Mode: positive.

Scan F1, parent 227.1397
70.0675/6%;82.0667/5% = C5H8N+;84.0823/100% = C5H10N+;85.0869/5%;125.0713/17% = C6H9N2O+;142.0870/16% = C7H12NO2+ loss of C4H7NO;149.0693/4%;154.0743/9%;167.0728/4%;181.1350/4%;209.1285/13% = C11H17N2O2+ loss of H2O;210.1312/3%;225.1230/4%;227.1395/6% = C11H19N2O3+ precursor
ID: C11H19N2O3+; most likely C11H18N2O3 as [M+H]+. No structure assigned. RT 0.4 min.

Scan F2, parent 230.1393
91.0554/4% = C7H7+;93.0722/4%;105.0712/6% = C8H9+;119.0861/5% = C9H11+;138.1277/6% = C9H16N+ loss of C2H4O4;147.0811/4%;148.1126/6% = C10H14N+ loss of CH6O4;164.1071/6% = C10H14NO+ loss of CH6O3;166.1234/54% = C10H16NO+ loss of CH2O2 + H2O;167.1259/4%;182.1195/7% = C10H16NO2+ loss of CH4O2;184.1339/100% = C10H18NO2+ loss of CH2O2;185.1373/11%;230.1402/7% = C11H20NO4+ precursor
ID: C11H20NO4+; most likely C11H19NO4 as [M+H]+. No structure assigned. Class: Carboxylic acids and derivatives. RT 0.6 min.

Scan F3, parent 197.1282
81.0458/16% = C4H5N2+;82.0537/28%;95.0614/19% = C5H7N2+;105.0371/10%;125.0015/9%;136.0763/12% = C8H10NO+ loss of C2H7NO;140.0488/13%;151.1239/100% = C9H15N2+ loss of CH2O2;152.9539/13%;156.9763/19%;158.9703/10%;174.9844/54%;176.9800/11%;179.1183/92% = C10H15N2O+ loss of H2O
ID: C10H17N2O2+; most likely C10H16N2O2 as [M+H]+. No structure assigned. RT 0.9 min.
Candidates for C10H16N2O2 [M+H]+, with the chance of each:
15% 7-(1H-imidazol-2-yl)heptanoic acid, O=C(O)CCCCCCc1ncc[nH]1
8% 7-(1H-imidazol-5-yl)heptanoic acid, O=C(O)CCCCCCc1cnc[nH]1
77% other

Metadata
Source: Homo sapiens
Instrument: impact
Method: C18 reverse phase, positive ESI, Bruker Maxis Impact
Extract: methanol-water (1:1)
Clinical group: healthy
Material: feces
Project: SEED Grants - - Fecal
Keywords: GNPS, SEED Grants, Metabolomics, Fecal
Repository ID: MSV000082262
